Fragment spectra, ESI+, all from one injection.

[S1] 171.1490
MAJOR (over 25%): [72.044 [C3H6NO+ (C6H13N lost)] 89.071 [C3H9N2O+ (C6H10 lost)] 171.149 [C9H19N2O+ (precursor)]]
MODERATE (5 to 25%): [57.070 [C4H9+] 83.085 [C6H11+ (C3H8N2O lost)] 84.044 [C4H6NO+ (C5H13N lost)] 100.112 [C6H14N+ (C3H5NO lost)] 102.018 109.101 [C8H13+ (CH6N2O lost)] 125.060 130.050 130.966 148.977 153.091]
MINOR (up to 5%): [55.054 [C4H7+] 69.070 [C5H9+] 81.070 [C6H9+ (C3H10N2O lost)] 111.044 111.080 [C7H11O+ (C2H8N2 lost)] 125.096 [C8H13O+ (CH6N2 lost)] 125.961 153.055]
Best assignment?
Ion C9H19N2O+, likely [M+H]+ of C9H18N2O; structure open. tR 6.0 min.

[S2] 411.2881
MAJOR (over 25%): [85.065 [C5H9O+] 113.059 [C6H9O2+] 269.189 [C19H25O+] 411.288 [C27H39O3+ (precursor)]]
MODERATE (5 to 25%): [67.054 [C5H7+] 145.101 [C11H13+] 159.116 [C12H15+] 199.148 [C15H19+] 251.179 [C19H23+] 270.193 281.225 [C21H29+] 297.220 [C21H29O+] 299.236 [C21H31O+] 353.247 [C24H33O2+ (C3H6O lost)] 393.278 [C27H37O2+ (H2O lost)]]
MINOR (up to 5%): [57.070 [C4H9+] 95.049 [C6H7O+] 95.085 [C7H11+] 147.116 [C11H15+] 211.148 [C16H19+] 375.267 394.280]
What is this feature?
Ion formula C27H39O3+; adduct and structure open. Likely class: Steroids and steroid derivatives. tR 5.8 min.

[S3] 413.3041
MAJOR (over 25%): [85.065 [C5H9O+] 113.059 [C6H9O2+] 253.195 [C19H25+] 271.205 [C19H27O+] 413.304 [C27H41O3+ (precursor)]]
MODERATE (5 to 25%): [67.054 [C5H7+] 107.085 [C8H11+] 121.101 [C9H13+] 143.085 [C11H11+] 145.101 [C11H13+] 147.117 [C11H15+] 157.101 [C12H13+] 159.116 [C12H15+] 171.117 [C13H15+] 214.107 254.198 272.208 281.226 [C21H29+] 283.241 [C21H31+] 299.236 [C21H31O+] 377.283 [C27H37O+ (2 H2O lost)] 395.293 [C27H39O2+ (H2O lost)]]
Identity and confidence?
Ion formula C27H41O3+; adduct and structure open. tR 5.7 min.

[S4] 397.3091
MAJOR (over 25%): [147.117 [C11H15+] 253.194 [C19H25+] 397.309 [C27H41O2+ (precursor)]]
MODERATE (5 to 25%): [69.070 [C5H9+] 81.070 [C6H9+] 95.049 [C6H7O+] 105.070 [C8H9+] 109.101 [C8H13+] 119.085 [C9H11+] 121.101 [C9H13+] 133.101 [C10H13+] 145.101 [C11H13+] 157.101 [C12H13+] 159.116 [C12H15+] 161.132 [C12H17+] 173.132 [C13H17+] 188.055 210.112 229.195 [C17H25+] 370.237 379.203 379.298 [C27H39O+ (H2O lost)]]
Which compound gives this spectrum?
Ion formula C27H41O2+; adduct and structure open. tR 6.0 min.

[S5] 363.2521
MAJOR (over 25%): [81.070 [C6H9+] 95.049 [C6H7O+] 95.085 [C7H11+] 109.101 [C8H13+] 123.044 [C7H7O2+] 155.070 [C8H11O3+] 209.189 [C14H25O+] 235.132 [C14H19O3+] 313.215 [C21H29O2+ (CH6O2 lost)] 363.252 [C22H35O4+ (precursor)]]
MODERATE (5 to 25%): [85.065 [C5H9O+] 99.080 [C6H11O+] 107.085 [C8H11+] 121.101 [C9H13+] 125.059 [C7H9O2+] 175.111 [C12H15O+] 185.096 [C13H13O+] 203.106 [C13H15O2+] 285.221 [C20H29O+ (C2H6O3 lost)] 295.205 [C21H27O+ (CH8O3 lost)] 331.226 [C21H31O3+ (CH4O lost)] 345.241 [C22H33O3+ (H2O lost)]]
Best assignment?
Ion formula C22H35O4+; adduct and structure open. Likely class: Prenol lipids. tR 5.8 min.

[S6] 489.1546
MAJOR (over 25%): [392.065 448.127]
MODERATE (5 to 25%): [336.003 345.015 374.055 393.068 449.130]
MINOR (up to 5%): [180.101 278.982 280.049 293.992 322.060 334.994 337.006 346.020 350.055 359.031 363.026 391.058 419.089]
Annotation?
No annotation. tR 5.8 min.

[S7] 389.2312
MAJOR (over 25%): [109.101 [C8H13+] 123.044 [C7H7O2+] 283.205 [C20H27O+] 311.200 [C21H27O2+ (C2H6O3 lost)]]
MODERATE (5 to 25%): [67.054 [C5H7+] 81.070 [C6H9+] 107.085 [C8H11+] 119.085 [C9H11+] 145.101 [C11H13+] 147.117 [C11H15+] 159.117 [C12H15+] 187.148 [C14H19+] 199.148 [C15H19+] 201.127 [C14H17O+] 229.122 [C15H17O2+] 255.138 [C17H19O2+] 293.189 [C21H25O+ (C2H8O4 lost)] 329.210 [C21H29O3+ (C2H4O2 lost)] 334.008 349.047 358.227 371.221 [C23H31O4+ (H2O lost)]]
What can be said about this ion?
Ion formula C23H33O5+; adduct and structure open. tR 5.9 min.

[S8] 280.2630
MAJOR (over 25%): [280.263 [C18H34NO+ (precursor)]]
MODERATE (5 to 25%): [67.054 [C5H7+] 69.070 [C5H9+] 81.070 [C6H9+] 83.085 [C6H11+] 93.070 [C7H9+] 95.085 [C7H11+] 109.101 [C8H13+] 250.252 [C17H32N+ (CH2O lost)]]
MINOR (up to 5%): [55.054 [C4H7+] 56.050 [C3H6N+] 79.054 [C6H7+] 82.065 [C5H8N+] 91.054 [C7H7+] 97.101 [C7H13+] 107.085 [C8H11+] 119.085 [C9H11+] 121.101 [C9H13+] 123.117 [C9H15+] 133.064 133.101 [C10H13+] 262.252 [C18H32N+ (H2O lost)]]
What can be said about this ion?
Ion formula C18H34NO+; adduct and structure open. tR 5.9 min.

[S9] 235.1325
MAJOR (over 25%): [235.132 [C14H19O3+ (precursor)]]
MODERATE (5 to 25%): [95.049 [C6H7O+] 119.085 [C9H11+] 131.085 [C10H11+] 139.039 [C7H7O3+ (C7H12 lost)] 142.077 [C11H10+•] 147.116 [C11H15+ (C3H4O3 lost)] 155.070 [C8H11O3+ (C6H8 lost)] 157.101 [C12H13+ (C2H6O3 lost)] 159.116 [C12H15+ (C2H4O3 lost)] 161.096 [C11H13O+ (C3H6O2 lost)] 175.111 [C12H15O+ (C2H4O2 lost)] 176.119 [C12H16O+•] 185.096 [C13H13O+ (CH6O2 lost)] 189.127 [C13H17O+ (CH2O2 lost)] 191.143 [C13H19O+ (CO2 lost)] 193.122 [C12H17O2+ (C2H2O lost)] 203.106 [C13H15O2+ (CH4O lost)] 217.086]
MINOR (up to 5%): [105.070 [C8H9+] 144.093 [C11H12+•] 147.080 [C10H11O+ (C4H8O2 lost)]]
Best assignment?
Ion formula C14H19O3+; adduct and structure open. tR 5.8 min.

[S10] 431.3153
MAJOR (over 25%): [85.065 [C5H9O+] 113.059 [C6H9O2+] 119.085 [C9H11+] 214.107 215.179 [C16H23+] 253.195 [C19H25+] 271.205 [C19H27O+] 390.070 395.294 [C27H39O2+ (2 H2O lost)] 413.304 [C27H41O3+ (H2O lost)] 431.314 [C27H43O4+ (precursor)]]
MODERATE (5 to 25%): [107.085 [C8H11+] 133.065 [C9H9O+] 135.080 [C9H11O+] 251.179 254.198 269.189 [C19H25O+] 283.241 [C21H31+] 377.283 [C27H37O+ (3 H2O lost)] 391.057 412.285 414.307]
Identity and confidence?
Tentative composition C27H43O4+. Likely class: Steroids and steroid derivatives. tR 5.7 min.

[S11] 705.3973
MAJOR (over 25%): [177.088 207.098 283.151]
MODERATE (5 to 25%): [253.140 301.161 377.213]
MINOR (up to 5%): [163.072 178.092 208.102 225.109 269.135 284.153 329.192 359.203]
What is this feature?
No annotation. tR 5.8 min.

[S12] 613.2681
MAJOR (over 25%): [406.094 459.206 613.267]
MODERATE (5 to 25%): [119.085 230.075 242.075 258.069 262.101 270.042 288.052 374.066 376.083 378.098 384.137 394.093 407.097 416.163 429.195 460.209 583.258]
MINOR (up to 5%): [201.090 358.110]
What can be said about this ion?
Not annotated. tR 5.8 min.

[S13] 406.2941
MAJOR (over 25%): [109.101 [C8H13+] 123.044 [C7H7O2+] 343.226 [C22H31O3+ (C2H9NO lost)]]
MODERATE (5 to 25%): [81.070 [C6H9+] 95.049 [C6H7O+] 95.085 [C7H11+] 107.085 [C8H11+] 119.085 [C9H11+] 121.101 [C9H13+] 133.101 [C10H13+] 145.101 [C11H13+] 147.116 [C11H15+] 154.049 [C7H8NO3+] 155.070 [C8H11O3+] 187.148 [C14H19+] 189.163 [C14H21+] 210.112 [C11H16NO3+] 261.147 [C16H21O3+] 262.191 293.189 [C21H25O+] 311.199 [C21H27O2+ (C3H13NO2 lost)] 344.229]
Best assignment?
Ion formula C24H40NO4+; adduct and structure open. Likely class: Prenol lipids. tR 5.8 min.

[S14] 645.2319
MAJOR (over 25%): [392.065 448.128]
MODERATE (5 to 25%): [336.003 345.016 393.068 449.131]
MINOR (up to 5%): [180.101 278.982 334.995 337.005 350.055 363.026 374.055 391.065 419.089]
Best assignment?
No confident match or formula. tR 5.8 min.

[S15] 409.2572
MAJOR (over 25%): [81.070 [C6H9+] 95.049 [C6H7O+] 95.085 [C7H11+] 107.085 [C8H11+] 109.101 [C8H13+] 119.085 [C9H11+] 121.101 [C9H13+] 123.044 [C7H7O2+] 133.101 [C10H13+] 135.117 [C10H15+] 251.200 [C16H27O2+] 295.205 [C21H27O+] 313.215 [C21H29O2+ (C2H8O4 lost)] 363.252 [C22H35O4+ (CH2O2 lost)] 364.255 373.236 [C23H33O4+ (2 H2O lost)] 391.248 [C23H35O5+ (H2O lost)]]
MODERATE (5 to 25%): [69.070 [C5H9+] 93.070 [C7H9+] 191.179 [C14H23+] 203.106 [C13H15O2+] 331.226 [C21H31O3+ (C2H6O3 lost)]]
Annotation?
Ion formula C23H37O6+; adduct and structure open. tR 5.8 min.

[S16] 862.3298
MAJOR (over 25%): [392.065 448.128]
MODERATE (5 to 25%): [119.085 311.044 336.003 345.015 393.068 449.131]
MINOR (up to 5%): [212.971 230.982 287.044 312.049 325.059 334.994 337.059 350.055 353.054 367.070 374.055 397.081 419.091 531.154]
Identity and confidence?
Unassigned. tR 5.8 min.

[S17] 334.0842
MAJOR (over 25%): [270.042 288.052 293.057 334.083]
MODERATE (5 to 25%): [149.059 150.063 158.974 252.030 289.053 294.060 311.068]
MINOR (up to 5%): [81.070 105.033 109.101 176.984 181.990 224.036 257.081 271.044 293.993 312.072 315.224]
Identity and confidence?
No annotation. tR 6.0 min.

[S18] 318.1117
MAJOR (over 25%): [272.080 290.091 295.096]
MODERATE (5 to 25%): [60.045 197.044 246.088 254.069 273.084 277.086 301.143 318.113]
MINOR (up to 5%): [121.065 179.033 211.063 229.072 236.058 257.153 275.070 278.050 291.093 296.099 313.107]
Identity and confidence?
No annotation. tR 5.8 min.

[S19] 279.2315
MAJOR (over 25%): [67.054 [C5H7+] 81.070 [C6H9+] 95.085 [C7H11+] 109.101 [C8H13+] 123.117 [C9H15+] 279.231 [C18H31O2+ (precursor)]]
MODERATE (5 to 25%): [69.070 [C5H9+] 71.085 [C5H11+] 83.085 [C6H11+] 93.070 [C7H9+] 99.080 [C6H11O+] 107.085 [C8H11+] 121.101 [C9H13+] 135.117 [C10H15+] 137.132 [C10H17+] 149.023 149.132 [C11H17+] 217.085 219.065 243.065 261.075 261.221 [C18H29O+ (H2O lost)]]
Which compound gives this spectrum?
Ion formula C18H31O2+; adduct and structure open. tR 5.8 min.

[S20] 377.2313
MAJOR (over 25%): [95.049 [C6H7O+] 95.085 [C7H11+] 107.085 [C8H11+] 123.044 [C7H7O2+] 155.070 [C8H11O3+] 205.158 [C14H21O+] 223.169 [C14H23O2+] 309.184 [C21H25O2+ (CH8O3 lost)] 327.195 [C21H27O3+ (CH6O2 lost)] 341.210 [C22H29O3+ (2 H2O lost)] 359.221 [C22H31O4+ (H2O lost)] 377.231 [C22H33O5+ (precursor)]]
MODERATE (5 to 25%): [81.070 [C6H9+] 119.085 [C9H11+] 187.148 [C14H19+] 201.091 [C13H13O2+] 201.163 [C15H21+] 211.111 235.132 [C14H19O3+] 281.190 [C20H25O+ (C2H8O4 lost)] 299.200 [C20H27O2+ (C2H6O3 lost)] 345.205 [C21H29O4+ (CH4O lost)]]
What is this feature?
Ion formula C22H33O5+; adduct and structure open. tR 5.8 min.

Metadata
Sample origin: Alternaria
Mass spectrometer: Q Exactive
Sample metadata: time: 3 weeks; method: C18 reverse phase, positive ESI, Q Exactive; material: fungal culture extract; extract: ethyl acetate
Study: Chemical and Genetic Fungal Diversity
Repository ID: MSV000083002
